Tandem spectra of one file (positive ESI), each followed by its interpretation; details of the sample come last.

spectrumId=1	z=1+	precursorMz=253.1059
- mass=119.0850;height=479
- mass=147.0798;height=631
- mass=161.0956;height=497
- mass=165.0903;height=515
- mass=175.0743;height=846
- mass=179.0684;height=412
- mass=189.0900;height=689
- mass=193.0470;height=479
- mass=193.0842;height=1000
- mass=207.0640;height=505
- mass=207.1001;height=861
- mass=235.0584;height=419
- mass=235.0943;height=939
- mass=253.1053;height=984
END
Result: The ion is C13H17O5+. tR 3.6 min.
Annotated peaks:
119.0850: C9H11+ loss of C4H6O5
147.0798: C10H11O+ loss of C3H6O4
161.0956: C11H13O+ loss of C2H4O4
165.0903: C10H13O2+ loss of C3H4O3
175.0743: C11H11O2+ loss of C2H6O3
189.0900: C12H13O2+ loss of CH2O2 + H2O
193.0842: C11H13O3+ loss of C2H4O2
207.0640: C11H11O4+ loss of C2H6O
207.1001: C12H15O3+ loss of CH2O2
253.1053: C13H17O5+ precursor

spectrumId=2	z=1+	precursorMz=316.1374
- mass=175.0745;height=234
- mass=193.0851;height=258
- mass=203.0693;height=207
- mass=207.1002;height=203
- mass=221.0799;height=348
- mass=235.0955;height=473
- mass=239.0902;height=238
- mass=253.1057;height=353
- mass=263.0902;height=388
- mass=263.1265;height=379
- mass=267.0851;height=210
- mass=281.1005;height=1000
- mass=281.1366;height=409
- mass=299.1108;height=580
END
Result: Ion C14H22NO7+, likely [M+NH4]+ of C14H18O7; structure open. tR 3.6 min.
Annotated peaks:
175.0745: C11H11O2+ loss of C3H11NO5
193.0851: C11H13O3+ loss of C3H9NO4
203.0693: C12H11O3+ loss of C2H11NO4
207.1002: C12H15O3+ loss of C2H7NO4
221.0799: C12H13O4+ loss of C2H9NO3
235.0955: C13H15O4+ loss of CH7NO3
239.0902: C12H15O5+ loss of C2H7NO2
253.1057: C13H17O5+ loss of CH5NO2
263.0902: C14H15O5+ loss of 2 H2O + NH3
267.0851: C13H15O6+ loss of CH7NO
281.1005: C14H17O6+ loss of H2O + NH3
299.1108: C14H19O7+ loss of NH3

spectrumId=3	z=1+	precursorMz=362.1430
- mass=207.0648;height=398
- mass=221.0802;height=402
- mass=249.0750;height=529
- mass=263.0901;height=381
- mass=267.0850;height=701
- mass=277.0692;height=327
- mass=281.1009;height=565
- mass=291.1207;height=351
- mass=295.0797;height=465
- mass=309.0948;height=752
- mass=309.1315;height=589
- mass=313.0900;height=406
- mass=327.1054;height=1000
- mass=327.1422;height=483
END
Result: Ion C15H24NO9+, likely [M+NH4]+ of C15H20O9; structure open. tR 3.6 min.
Annotated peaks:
221.0802: C12H13O4+ loss of C3H11NO5
249.0750: C13H13O5+ loss of C2H11NO4
263.0901: C14H15O5+ loss of CH9NO4
267.0850: C13H15O6+ loss of C2H9NO3
277.0692: C14H13O6+ loss of CH11NO3
281.1009: C14H17O6+ loss of CH7NO3
295.0797: C14H15O7+ loss of CH9NO2
309.0948: C15H17O7+ loss of 2 H2O + NH3
313.0900: C14H17O8+ loss of CH7NO
327.1054: C15H19O8+ loss of H2O + NH3

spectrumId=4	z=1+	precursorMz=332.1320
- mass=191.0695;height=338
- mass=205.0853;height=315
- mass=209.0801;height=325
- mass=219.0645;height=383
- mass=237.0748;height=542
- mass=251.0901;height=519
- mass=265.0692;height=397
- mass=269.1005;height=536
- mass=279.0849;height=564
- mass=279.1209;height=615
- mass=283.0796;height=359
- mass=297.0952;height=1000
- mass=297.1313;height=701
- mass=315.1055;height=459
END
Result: Ion C14H22NO8+, likely [M+NH4]+ of C14H18O8; structure open. tR 3.6 min.
Annotated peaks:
191.0695: C11H11O3+ loss of C3H11NO5
205.0853: C12H13O3+ loss of C2H9NO5
209.0801: C11H13O4+ loss of C3H9NO4
219.0645: C12H11O4+ loss of C2H11NO4
237.0748: C12H13O5+ loss of C2H9NO3
251.0901: C13H15O5+ loss of CH7NO3
265.0692: C13H13O6+ loss of CH9NO2
269.1005: C13H17O6+ loss of CH5NO2
279.0849: C14H15O6+ loss of 2 H2O + NH3
283.0796: C13H15O7+ loss of CH7NO
297.0952: C14H17O7+ loss of H2O + NH3
315.1055: C14H19O8+ loss of NH3

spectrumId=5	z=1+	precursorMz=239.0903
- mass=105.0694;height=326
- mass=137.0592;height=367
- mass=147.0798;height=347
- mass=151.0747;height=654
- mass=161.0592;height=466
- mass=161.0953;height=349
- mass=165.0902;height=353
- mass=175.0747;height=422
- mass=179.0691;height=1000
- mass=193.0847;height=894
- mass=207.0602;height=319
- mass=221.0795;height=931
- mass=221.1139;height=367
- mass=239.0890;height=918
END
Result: The ion is C12H15O5+. tR 3.6 min.
Annotated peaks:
105.0694: C8H9+ loss of C4H6O5
137.0592: C8H9O2+ loss of C4H6O3
147.0798: C10H11O+ loss of C2H4O4
151.0747: C9H11O2+ loss of C3H4O3
161.0592: C10H9O2+ loss of C2H6O3
161.0953: C11H13O+ loss of CH2O4
165.0902: C10H13O2+ loss of C2H2O3
175.0747: C11H11O2+ loss of CH2O2 + H2O
179.0691: C10H11O3+ loss of C2H4O2
193.0847: C11H13O3+ loss of CH2O2
221.0795: C12H13O4+ loss of H2O
239.0890: C12H15O5+ precursor

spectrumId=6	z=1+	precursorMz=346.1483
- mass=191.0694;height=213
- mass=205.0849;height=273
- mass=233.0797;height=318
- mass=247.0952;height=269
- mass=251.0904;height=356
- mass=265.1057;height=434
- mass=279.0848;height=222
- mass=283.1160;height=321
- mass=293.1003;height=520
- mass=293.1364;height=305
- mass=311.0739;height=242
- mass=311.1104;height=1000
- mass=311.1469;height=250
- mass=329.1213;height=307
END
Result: Ion C15H24NO8+, likely [M+NH4]+ of C15H20O8; structure open. tR 3.6 min.
Annotated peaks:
205.0849: C12H13O3+ loss of C3H11NO5
233.0797: C13H13O4+ loss of C2H11NO4
247.0952: C14H15O4+ loss of CH9NO4
251.0904: C13H15O5+ loss of C2H9NO3
265.1057: C14H17O5+ loss of CH7NO3
279.0848: C14H15O6+ loss of CH9NO2
283.1160: C14H19O6+ loss of CH5NO2
293.1003: C15H17O6+ loss of 2 H2O + NH3
311.1104: C15H19O7+ loss of H2O + NH3
329.1213: C15H21O8+ loss of NH3

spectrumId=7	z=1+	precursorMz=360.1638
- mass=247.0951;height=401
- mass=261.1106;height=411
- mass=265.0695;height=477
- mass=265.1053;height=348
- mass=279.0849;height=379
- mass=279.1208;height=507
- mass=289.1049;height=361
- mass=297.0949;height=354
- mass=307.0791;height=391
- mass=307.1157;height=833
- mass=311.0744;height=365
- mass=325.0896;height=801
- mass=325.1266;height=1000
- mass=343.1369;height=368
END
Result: Ion C16H26NO8+, likely [M+NH4]+ of C16H22O8; structure open. tR 3.6 min.
Annotated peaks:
247.0951: C14H15O4+ loss of C2H11NO4
261.1106: C15H17O4+ loss of CH9NO4
265.0695: C13H13O6+ loss of C3H13NO2
265.1053: C14H17O5+ loss of C2H9NO3
279.0849: C14H15O6+ loss of C2H11NO2
279.1208: C15H19O5+ loss of CH7NO3
297.0949: C14H17O7+ loss of C2H9NO
307.1157: C16H19O6+ loss of 2 H2O + NH3
325.1266: C16H21O7+ loss of H2O + NH3
343.1369: C16H23O8+ loss of NH3

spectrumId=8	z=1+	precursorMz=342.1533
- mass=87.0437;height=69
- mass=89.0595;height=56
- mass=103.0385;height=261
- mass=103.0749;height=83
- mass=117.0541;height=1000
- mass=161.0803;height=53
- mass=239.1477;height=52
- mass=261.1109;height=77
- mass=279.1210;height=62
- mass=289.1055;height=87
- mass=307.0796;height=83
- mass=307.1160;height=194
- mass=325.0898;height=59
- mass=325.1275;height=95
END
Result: The ion is C16H24NO7+. tR 3.6 min.
Annotated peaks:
87.0437: C4H7O2+
89.0595: C4H9O2+
103.0385: C4H7O3+
103.0749: C5H11O2+
117.0541: C5H9O3+
161.0803: C7H13O4+ loss of C9H11NO3
261.1109: C15H17O4+ loss of CH7NO3
279.1210: C15H19O5+ loss of CH5NO2
289.1055: C16H17O5+ loss of 2 H2O + NH3
307.1160: C16H19O6+ loss of H2O + NH3
325.1275: C16H21O7+ loss of NH3

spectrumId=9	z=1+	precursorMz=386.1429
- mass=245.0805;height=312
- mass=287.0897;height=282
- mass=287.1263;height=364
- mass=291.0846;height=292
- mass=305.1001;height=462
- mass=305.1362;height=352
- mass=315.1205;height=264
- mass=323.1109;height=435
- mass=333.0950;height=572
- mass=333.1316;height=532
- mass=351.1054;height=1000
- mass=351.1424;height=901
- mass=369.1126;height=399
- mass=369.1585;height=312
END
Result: Ion C17H24NO9+, likely [M+NH4]+ of C17H20O9; structure open. tR 3.6 min.
Annotated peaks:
245.0805: C14H13O4+ loss of C3H11NO5
287.0897: C16H15O5+ loss of CH9NO4
291.0846: C15H15O6+ loss of C2H9NO3
305.1001: C16H17O6+ loss of CH7NO3
323.1109: C16H19O7+ loss of CH5NO2
333.0950: C17H17O7+ loss of 2 H2O + NH3
351.1054: C17H19O8+ loss of H2O + NH3

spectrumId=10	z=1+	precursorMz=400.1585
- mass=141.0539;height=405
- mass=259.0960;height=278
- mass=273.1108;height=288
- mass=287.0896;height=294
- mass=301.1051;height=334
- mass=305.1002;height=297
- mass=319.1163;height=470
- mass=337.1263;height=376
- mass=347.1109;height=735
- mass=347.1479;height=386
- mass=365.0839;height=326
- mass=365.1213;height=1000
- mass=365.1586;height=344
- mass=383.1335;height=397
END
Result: Ion C18H26NO9+, likely [M+NH4]+ of C18H22O9; structure open. tR 3.6 min.
Annotated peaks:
141.0539: C7H9O3+
259.0960: C15H15O4+ loss of C3H11NO5
273.1108: C16H17O4+ loss of C2H9NO5
287.0896: C16H15O5+ loss of C2H11NO4
301.1051: C17H17O5+ loss of CH9NO4
305.1002: C16H17O6+ loss of C2H9NO3
319.1163: C17H19O6+ loss of CH7NO3
337.1263: C17H21O7+ loss of CH5NO2
347.1109: C18H19O7+ loss of 2 H2O + NH3
365.1213: C18H21O8+ loss of H2O + NH3

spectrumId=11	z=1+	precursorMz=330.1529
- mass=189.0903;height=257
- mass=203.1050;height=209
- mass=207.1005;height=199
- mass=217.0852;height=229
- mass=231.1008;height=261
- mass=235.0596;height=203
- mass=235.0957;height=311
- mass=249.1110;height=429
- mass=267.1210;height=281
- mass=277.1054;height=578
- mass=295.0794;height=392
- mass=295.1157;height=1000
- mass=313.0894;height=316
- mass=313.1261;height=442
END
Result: Ion C15H24NO7+, likely [M+NH4]+ of C15H20O7; structure open. tR 3.7 min.
Annotated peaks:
189.0903: C12H13O2+ loss of C3H11NO5
203.1050: C13H15O2+ loss of C2H9NO5
207.1005: C12H15O3+ loss of C3H9NO4
217.0852: C13H13O3+ loss of C2H11NO4
231.1008: C14H15O3+ loss of CH9NO4
235.0596: C12H11O5+ loss of C3H13NO2
235.0957: C13H15O4+ loss of C2H9NO3
249.1110: C14H17O4+ loss of CH7NO3
267.1210: C14H19O5+ loss of CH5NO2
277.1054: C15H17O5+ loss of 2 H2O + NH3
295.1157: C15H19O6+ loss of H2O + NH3
313.1261: C15H21O7+ loss of NH3

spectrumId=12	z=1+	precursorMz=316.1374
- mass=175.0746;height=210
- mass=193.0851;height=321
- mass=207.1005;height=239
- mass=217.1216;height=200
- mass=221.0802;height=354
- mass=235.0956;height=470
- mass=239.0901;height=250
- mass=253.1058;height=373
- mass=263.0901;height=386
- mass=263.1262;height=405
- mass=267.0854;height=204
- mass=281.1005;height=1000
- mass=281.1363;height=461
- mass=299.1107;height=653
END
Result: Ion C14H22NO7+, likely [M+NH4]+ of C14H18O7; structure open. tR 3.7 min.
Annotated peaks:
175.0746: C11H11O2+ loss of C3H11NO5
193.0851: C11H13O3+ loss of C3H9NO4
207.1005: C12H15O3+ loss of C2H7NO4
221.0802: C12H13O4+ loss of C2H9NO3
235.0956: C13H15O4+ loss of CH7NO3
239.0901: C12H15O5+ loss of C2H7NO2
253.1058: C13H17O5+ loss of CH5NO2
263.0901: C14H15O5+ loss of 2 H2O + NH3
267.0854: C13H15O6+ loss of CH7NO
281.1005: C14H17O6+ loss of H2O + NH3
299.1107: C14H19O7+ loss of NH3

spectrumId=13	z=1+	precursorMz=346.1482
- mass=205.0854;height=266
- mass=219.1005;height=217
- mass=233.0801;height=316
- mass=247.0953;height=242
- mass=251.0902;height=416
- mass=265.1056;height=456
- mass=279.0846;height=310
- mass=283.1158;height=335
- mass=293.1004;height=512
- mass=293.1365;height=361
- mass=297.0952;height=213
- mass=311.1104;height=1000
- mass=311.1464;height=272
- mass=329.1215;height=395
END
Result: Ion C15H24NO8+, likely [M+NH4]+ of C15H20O8; structure open. tR 3.7 min.
Annotated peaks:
205.0854: C12H13O3+ loss of C3H11NO5
219.1005: C13H15O3+ loss of C2H9NO5
233.0801: C13H13O4+ loss of C2H11NO4
247.0953: C14H15O4+ loss of CH9NO4
251.0902: C13H15O5+ loss of C2H9NO3
265.1056: C14H17O5+ loss of CH7NO3
279.0846: C14H15O6+ loss of CH9NO2
283.1158: C14H19O6+ loss of CH5NO2
293.1004: C15H17O6+ loss of 2 H2O + NH3
297.0952: C14H17O7+ loss of CH7NO
311.1104: C15H19O7+ loss of H2O + NH3
329.1215: C15H21O8+ loss of NH3

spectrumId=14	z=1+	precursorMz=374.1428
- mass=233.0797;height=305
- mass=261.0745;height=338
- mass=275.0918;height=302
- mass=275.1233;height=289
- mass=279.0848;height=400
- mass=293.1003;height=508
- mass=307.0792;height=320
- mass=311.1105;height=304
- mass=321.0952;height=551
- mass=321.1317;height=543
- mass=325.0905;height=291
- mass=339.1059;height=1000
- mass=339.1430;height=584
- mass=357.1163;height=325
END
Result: Ion C16H24NO9+, likely [M+NH4]+ of C16H20O9; structure open. tR 3.7 min.
Annotated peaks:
233.0797: C13H13O4+ loss of C3H11NO5
261.0745: C14H13O5+ loss of C2H11NO4
279.0848: C14H15O6+ loss of C2H9NO3
293.1003: C15H17O6+ loss of CH7NO3
307.0792: C15H15O7+ loss of CH9NO2
311.1105: C15H19O7+ loss of CH5NO2
321.0952: C16H17O7+ loss of 2 H2O + NH3
325.0905: C15H17O8+ loss of CH7NO
339.1059: C16H19O8+ loss of H2O + NH3
357.1163: C16H21O9+ loss of NH3

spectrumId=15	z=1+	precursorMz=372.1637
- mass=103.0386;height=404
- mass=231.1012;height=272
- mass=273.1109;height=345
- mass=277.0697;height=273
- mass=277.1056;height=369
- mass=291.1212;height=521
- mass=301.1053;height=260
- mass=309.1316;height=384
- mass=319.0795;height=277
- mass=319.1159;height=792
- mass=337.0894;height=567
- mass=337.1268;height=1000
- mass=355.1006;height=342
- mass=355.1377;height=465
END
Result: Ion C17H26NO8+, likely [M+NH4]+ of C17H22O8; structure open. tR 3.8 min.
Annotated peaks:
103.0386: C4H7O3+
231.1012: C14H15O3+ loss of C3H11NO5
273.1109: C16H17O4+ loss of CH9NO4
277.0697: C14H13O6+ loss of C3H13NO2
277.1056: C15H17O5+ loss of C2H9NO3
291.1212: C16H19O5+ loss of CH7NO3
301.1053: C17H17O5+ loss of H9NO3
309.1316: C16H21O6+ loss of CH5NO2
319.1159: C17H19O6+ loss of 2 H2O + NH3
337.1268: C17H21O7+ loss of H2O + NH3
355.1377: C17H23O8+ loss of NH3

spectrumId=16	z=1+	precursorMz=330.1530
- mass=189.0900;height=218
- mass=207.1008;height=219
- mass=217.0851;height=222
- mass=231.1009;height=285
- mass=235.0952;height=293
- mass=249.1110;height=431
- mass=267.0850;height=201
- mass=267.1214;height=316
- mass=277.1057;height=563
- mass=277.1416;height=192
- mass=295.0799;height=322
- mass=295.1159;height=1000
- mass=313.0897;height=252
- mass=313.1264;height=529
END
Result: Ion C15H24NO7+, likely [M+NH4]+ of C15H20O7; structure open. tR 3.8 min.
Annotated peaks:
189.0900: C12H13O2+ loss of C3H11NO5
207.1008: C12H15O3+ loss of C3H9NO4
217.0851: C13H13O3+ loss of C2H11NO4
231.1009: C14H15O3+ loss of CH9NO4
235.0952: C13H15O4+ loss of C2H9NO3
249.1110: C14H17O4+ loss of CH7NO3
267.0850: C13H15O6+ loss of C2H9NO
267.1214: C14H19O5+ loss of CH5NO2
277.1057: C15H17O5+ loss of 2 H2O + NH3
295.1159: C15H19O6+ loss of H2O + NH3
313.1264: C15H21O7+ loss of NH3

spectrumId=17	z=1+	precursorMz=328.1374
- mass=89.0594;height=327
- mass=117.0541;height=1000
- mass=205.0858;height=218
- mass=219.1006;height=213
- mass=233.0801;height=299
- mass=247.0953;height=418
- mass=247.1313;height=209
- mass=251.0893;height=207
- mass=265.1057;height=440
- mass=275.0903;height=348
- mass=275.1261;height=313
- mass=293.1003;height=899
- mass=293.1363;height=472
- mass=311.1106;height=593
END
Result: The ion is C15H22NO7+. tR 3.8 min.
Annotated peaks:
89.0594: C4H9O2+
117.0541: C5H9O3+
205.0858: C12H13O3+ loss of C3H9NO4
219.1006: C13H15O3+ loss of C2H7NO4
233.0801: C13H13O4+ loss of C2H9NO3
247.0953: C14H15O4+ loss of CH7NO3
265.1057: C14H17O5+ loss of CH5NO2
275.0903: C15H15O5+ loss of 2 H2O + NH3
293.1003: C15H17O6+ loss of H2O + NH3
311.1106: C15H19O7+ loss of NH3

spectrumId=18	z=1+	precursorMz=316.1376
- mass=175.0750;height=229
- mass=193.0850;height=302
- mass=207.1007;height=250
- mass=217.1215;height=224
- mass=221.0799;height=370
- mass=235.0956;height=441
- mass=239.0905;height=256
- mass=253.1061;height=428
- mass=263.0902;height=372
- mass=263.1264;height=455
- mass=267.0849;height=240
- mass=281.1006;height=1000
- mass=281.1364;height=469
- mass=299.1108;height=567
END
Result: Ion C14H22NO7+, likely [M+NH4]+ of C14H18O7; structure open. tR 3.8 min.
Annotated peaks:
175.0750: C11H11O2+ loss of C3H11NO5
193.0850: C11H13O3+ loss of C3H9NO4
207.1007: C12H15O3+ loss of C2H7NO4
221.0799: C12H13O4+ loss of C2H9NO3
235.0956: C13H15O4+ loss of CH7NO3
239.0905: C12H15O5+ loss of C2H7NO2
253.1061: C13H17O5+ loss of CH5NO2
263.0902: C14H15O5+ loss of 2 H2O + NH3
267.0849: C13H15O6+ loss of CH7NO
281.1006: C14H17O6+ loss of H2O + NH3
299.1108: C14H19O7+ loss of NH3

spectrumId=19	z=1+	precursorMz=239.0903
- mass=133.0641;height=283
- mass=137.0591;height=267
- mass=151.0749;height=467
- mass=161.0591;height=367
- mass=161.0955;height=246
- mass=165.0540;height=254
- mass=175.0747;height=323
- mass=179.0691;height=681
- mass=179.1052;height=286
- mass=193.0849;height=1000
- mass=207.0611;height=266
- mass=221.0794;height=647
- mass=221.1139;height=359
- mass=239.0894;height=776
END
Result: The ion is C12H15O5+. Possibly an in-source product of scan 18. tR 3.8 min.
Annotated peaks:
133.0641: C9H9O+ loss of C3H6O4
137.0591: C8H9O2+ loss of C4H6O3
151.0749: C9H11O2+ loss of C3H4O3
161.0591: C10H9O2+ loss of C2H6O3
161.0955: C11H13O+ loss of CH2O4
165.0540: C9H9O3+ loss of C3H6O2
175.0747: C11H11O2+ loss of CH2O2 + H2O
179.0691: C10H11O3+ loss of C2H4O2
193.0849: C11H13O3+ loss of CH2O2
221.0794: C12H13O4+ loss of H2O
239.0894: C12H15O5+ precursor

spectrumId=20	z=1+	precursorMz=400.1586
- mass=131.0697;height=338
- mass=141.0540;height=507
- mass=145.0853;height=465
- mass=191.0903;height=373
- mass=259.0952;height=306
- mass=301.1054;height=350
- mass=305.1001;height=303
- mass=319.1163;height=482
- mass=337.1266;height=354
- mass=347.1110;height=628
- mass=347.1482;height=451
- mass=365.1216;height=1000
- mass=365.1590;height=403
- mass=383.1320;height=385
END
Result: Ion C18H26NO9+, likely [M+NH4]+ of C18H22O9; structure open. tR 3.8 min.
Annotated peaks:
131.0697: C6H11O3+
141.0540: C7H9O3+
145.0853: C7H13O3+
191.0903: C8H15O5+
259.0952: C15H15O4+ loss of C3H11NO5
301.1054: C17H17O5+ loss of CH9NO4
305.1001: C16H17O6+ loss of C2H9NO3
319.1163: C17H19O6+ loss of CH7NO3
337.1266: C17H21O7+ loss of CH5NO2
347.1110: C18H19O7+ loss of 2 H2O + NH3
365.1216: C18H21O8+ loss of H2O + NH3
383.1320: C18H23O9+ loss of NH3

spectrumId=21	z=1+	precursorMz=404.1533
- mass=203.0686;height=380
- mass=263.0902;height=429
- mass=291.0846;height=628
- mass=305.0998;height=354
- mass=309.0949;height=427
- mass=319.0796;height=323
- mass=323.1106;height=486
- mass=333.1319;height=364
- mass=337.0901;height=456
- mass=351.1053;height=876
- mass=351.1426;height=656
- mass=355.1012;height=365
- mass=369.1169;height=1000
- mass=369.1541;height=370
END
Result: Ion C17H26NO10+, likely [M+NH4]+ of C17H22O10; structure open. tR 3.8 min.
Annotated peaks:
203.0686: C12H11O3+
263.0902: C14H15O5+ loss of C3H11NO5
291.0846: C15H15O6+ loss of C2H11NO4
305.0998: C16H17O6+ loss of CH9NO4
309.0949: C15H17O7+ loss of C2H9NO3
319.0796: C16H15O7+ loss of CH11NO3
323.1106: C16H19O7+ loss of CH7NO3
337.0901: C16H17O8+ loss of CH9NO2
351.1053: C17H19O8+ loss of 2 H2O + NH3
355.1012: C16H19O9+ loss of CH7NO
369.1169: C17H21O9+ loss of H2O + NH3

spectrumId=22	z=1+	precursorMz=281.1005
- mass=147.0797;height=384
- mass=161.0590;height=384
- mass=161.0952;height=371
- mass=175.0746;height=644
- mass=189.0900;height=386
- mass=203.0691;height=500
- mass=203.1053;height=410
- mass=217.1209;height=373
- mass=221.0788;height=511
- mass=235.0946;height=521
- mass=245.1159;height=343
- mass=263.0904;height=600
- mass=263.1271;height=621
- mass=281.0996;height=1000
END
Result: The ion is C14H17O6+. tR 3.8 min.
Annotated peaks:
147.0797: C10H11O+ loss of C4H6O5
161.0590: C10H9O2+ loss of C4H8O4
161.0952: C11H13O+ loss of C3H4O5
175.0746: C11H11O2+ loss of C3H6O4
189.0900: C12H13O2+ loss of C2H4O4
203.0691: C12H11O3+ loss of C2H6O3
203.1053: C13H15O2+ loss of CH2O4
235.0946: C13H15O4+ loss of CH2O2
263.0904: C14H15O5+ loss of H2O
281.0996: C14H17O6+ precursor

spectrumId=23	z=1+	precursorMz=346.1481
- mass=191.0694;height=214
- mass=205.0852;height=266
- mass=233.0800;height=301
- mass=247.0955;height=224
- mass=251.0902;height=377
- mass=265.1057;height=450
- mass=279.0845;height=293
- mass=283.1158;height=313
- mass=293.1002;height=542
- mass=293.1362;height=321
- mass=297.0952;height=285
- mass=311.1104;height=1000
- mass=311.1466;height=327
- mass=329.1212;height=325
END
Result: Ion C15H24NO8+, likely [M+NH4]+ of C15H20O8; structure open. tR 3.8 min.
Annotated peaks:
205.0852: C12H13O3+ loss of C3H11NO5
233.0800: C13H13O4+ loss of C2H11NO4
247.0955: C14H15O4+ loss of CH9NO4
251.0902: C13H15O5+ loss of C2H9NO3
265.1057: C14H17O5+ loss of CH7NO3
279.0845: C14H15O6+ loss of CH9NO2
283.1158: C14H19O6+ loss of CH5NO2
293.1002: C15H17O6+ loss of 2 H2O + NH3
297.0952: C14H17O7+ loss of CH7NO
311.1104: C15H19O7+ loss of H2O + NH3
329.1212: C15H21O8+ loss of NH3

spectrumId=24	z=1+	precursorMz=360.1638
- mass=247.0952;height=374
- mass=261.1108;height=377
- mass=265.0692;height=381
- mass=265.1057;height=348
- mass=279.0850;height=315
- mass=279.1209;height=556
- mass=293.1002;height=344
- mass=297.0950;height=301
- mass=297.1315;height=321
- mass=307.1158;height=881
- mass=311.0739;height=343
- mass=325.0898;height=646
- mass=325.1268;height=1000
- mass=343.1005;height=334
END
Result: Ion C16H26NO8+, likely [M+NH4]+ of C16H22O8; structure open. tR 3.8 min.
Annotated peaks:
247.0952: C14H15O4+ loss of C2H11NO4
261.1108: C15H17O4+ loss of CH9NO4
265.0692: C13H13O6+ loss of C3H13NO2
265.1057: C14H17O5+ loss of C2H9NO3
279.0850: C14H15O6+ loss of C2H11NO2
279.1209: C15H19O5+ loss of CH7NO3
293.1002: C15H17O6+ loss of CH9NO2
297.0950: C14H17O7+ loss of C2H9NO
297.1315: C15H21O6+ loss of CH5NO2
307.1158: C16H19O6+ loss of 2 H2O + NH3
325.1268: C16H21O7+ loss of H2O + NH3

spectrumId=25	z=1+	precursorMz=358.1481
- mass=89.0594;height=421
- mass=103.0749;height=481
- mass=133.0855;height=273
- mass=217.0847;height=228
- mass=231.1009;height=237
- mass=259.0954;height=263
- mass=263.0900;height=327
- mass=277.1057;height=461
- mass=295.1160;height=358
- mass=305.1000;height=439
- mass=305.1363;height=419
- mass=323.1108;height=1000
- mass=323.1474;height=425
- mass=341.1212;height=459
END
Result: Ion C16H24NO8+, likely [M+NH4]+ of C16H20O8; structure open. tR 3.8 min.
Annotated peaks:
89.0594: C4H9O2+
103.0749: C5H11O2+
133.0855: C6H13O3+
217.0847: C13H13O3+ loss of C3H11NO5
231.1009: C14H15O3+ loss of C2H9NO5
259.0954: C15H15O4+ loss of CH9NO4
263.0900: C14H15O5+ loss of C2H9NO3
277.1057: C15H17O5+ loss of CH7NO3
295.1160: C15H19O6+ loss of CH5NO2
305.1000: C16H17O6+ loss of 2 H2O + NH3
323.1108: C16H19O7+ loss of H2O + NH3
341.1212: C16H21O8+ loss of NH3

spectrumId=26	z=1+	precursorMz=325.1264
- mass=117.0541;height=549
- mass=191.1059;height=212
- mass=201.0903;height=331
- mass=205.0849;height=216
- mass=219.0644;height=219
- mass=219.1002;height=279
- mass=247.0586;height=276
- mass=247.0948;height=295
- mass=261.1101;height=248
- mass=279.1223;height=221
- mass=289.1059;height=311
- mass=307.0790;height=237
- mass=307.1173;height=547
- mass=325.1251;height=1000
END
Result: The ion is C16H21O7+. tR 3.8 min.
Annotated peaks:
117.0541: C5H9O3+
191.1059: C12H15O2+ loss of C4H6O5
201.0903: C13H13O2+ loss of C3H8O5
205.0849: C12H13O3+ loss of C4H8O4
219.0644: C12H11O4+ loss of C4H10O3
219.1002: C13H15O3+ loss of C3H6O4
247.0586: C13H11O5+ loss of C3H10O2
247.0948: C14H15O4+ loss of C2H6O3
261.1101: C15H17O4+ loss of CH2O2 + H2O
279.1223: C15H19O5+ loss of CH2O2
289.1059: C16H17O5+ loss of 2 H2O
307.1173: C16H19O6+ loss of H2O
325.1251: C16H21O7+ precursor

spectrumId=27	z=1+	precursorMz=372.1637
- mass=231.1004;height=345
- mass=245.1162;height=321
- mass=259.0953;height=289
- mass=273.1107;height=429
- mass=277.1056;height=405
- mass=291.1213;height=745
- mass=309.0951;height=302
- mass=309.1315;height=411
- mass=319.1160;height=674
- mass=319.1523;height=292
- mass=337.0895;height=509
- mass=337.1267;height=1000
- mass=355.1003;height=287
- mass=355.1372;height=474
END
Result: Ion C17H26NO8+, likely [M+NH4]+ of C17H22O8; structure open. tR 3.8 min.
Annotated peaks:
231.1004: C14H15O3+ loss of C3H11NO5
245.1162: C15H17O3+ loss of C2H9NO5
259.0953: C15H15O4+ loss of C2H11NO4
273.1107: C16H17O4+ loss of CH9NO4
277.1056: C15H17O5+ loss of C2H9NO3
291.1213: C16H19O5+ loss of CH7NO3
309.0951: C15H17O7+ loss of C2H9NO
309.1315: C16H21O6+ loss of CH5NO2
319.1160: C17H19O6+ loss of 2 H2O + NH3
337.1267: C17H21O7+ loss of H2O + NH3
355.1372: C17H23O8+ loss of NH3

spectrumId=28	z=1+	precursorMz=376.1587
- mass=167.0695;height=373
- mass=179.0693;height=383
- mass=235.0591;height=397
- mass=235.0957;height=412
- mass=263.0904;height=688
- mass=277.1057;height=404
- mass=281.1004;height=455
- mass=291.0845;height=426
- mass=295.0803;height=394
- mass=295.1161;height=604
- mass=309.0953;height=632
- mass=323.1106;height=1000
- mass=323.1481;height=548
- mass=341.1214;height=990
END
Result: Ion C16H26NO9+, likely [M+NH4]+ of C16H22O9; structure open. tR 3.8 min.
Annotated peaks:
167.0695: C9H11O3+
179.0693: C10H11O3+ loss of C6H15NO6
235.0957: C13H15O4+ loss of C3H11NO5
263.0904: C14H15O5+ loss of C2H11NO4
277.1057: C15H17O5+ loss of CH9NO4
281.1004: C14H17O6+ loss of C2H9NO3
291.0845: C15H15O6+ loss of CH11NO3
295.0803: C14H15O7+ loss of C2H11NO2
295.1161: C15H19O6+ loss of CH7NO3
309.0953: C15H17O7+ loss of CH9NO2
323.1106: C16H19O7+ loss of 2 H2O + NH3
341.1214: C16H21O8+ loss of H2O + NH3

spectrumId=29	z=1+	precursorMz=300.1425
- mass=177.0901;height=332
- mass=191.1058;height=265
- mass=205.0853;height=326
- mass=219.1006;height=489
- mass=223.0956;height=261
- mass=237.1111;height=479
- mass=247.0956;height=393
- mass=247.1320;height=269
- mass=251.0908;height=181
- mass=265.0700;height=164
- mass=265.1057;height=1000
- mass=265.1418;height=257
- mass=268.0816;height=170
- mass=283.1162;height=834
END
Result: Ion C14H22NO6+, likely [M+NH4]+ of C14H18O6; structure open. tR 3.9 min.
Annotated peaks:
177.0901: C11H13O2+ loss of C3H9NO4
191.1058: C12H15O2+ loss of C2H7NO4
205.0853: C12H13O3+ loss of C2H9NO3
219.1006: C13H15O3+ loss of CH7NO3
223.0956: C12H15O4+ loss of C2H7NO2
237.1111: C13H17O4+ loss of CH5NO2
247.0956: C14H15O4+ loss of 2 H2O + NH3
251.0908: C13H15O5+ loss of CH7NO
265.1057: C14H17O5+ loss of H2O + NH3
283.1162: C14H19O6+ loss of NH3

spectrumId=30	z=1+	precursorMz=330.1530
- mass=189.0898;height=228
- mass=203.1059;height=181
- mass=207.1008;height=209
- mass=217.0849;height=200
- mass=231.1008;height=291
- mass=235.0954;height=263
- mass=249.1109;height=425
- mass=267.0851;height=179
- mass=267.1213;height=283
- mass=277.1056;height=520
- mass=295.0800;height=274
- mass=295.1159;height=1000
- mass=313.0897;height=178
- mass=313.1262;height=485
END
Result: Ion C15H24NO7+, likely [M+NH4]+ of C15H20O7; structure open. tR 3.9 min.
Annotated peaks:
189.0898: C12H13O2+ loss of C3H11NO5
203.1059: C13H15O2+ loss of C2H9NO5
207.1008: C12H15O3+ loss of C3H9NO4
217.0849: C13H13O3+ loss of C2H11NO4
231.1008: C14H15O3+ loss of CH9NO4
235.0954: C13H15O4+ loss of C2H9NO3
249.1109: C14H17O4+ loss of CH7NO3
267.0851: C13H15O6+ loss of C2H9NO
267.1213: C14H19O5+ loss of CH5NO2
277.1056: C15H17O5+ loss of 2 H2O + NH3
295.1159: C15H19O6+ loss of H2O + NH3
313.1262: C15H21O7+ loss of NH3

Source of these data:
Source given for the study: environmental samples
Instrument: Q Exactive
Material: soil dissolved organic matter
Extract: solid phase extraction (PPL), methanol
Method: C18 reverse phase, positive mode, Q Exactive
Data set: Soil DOM
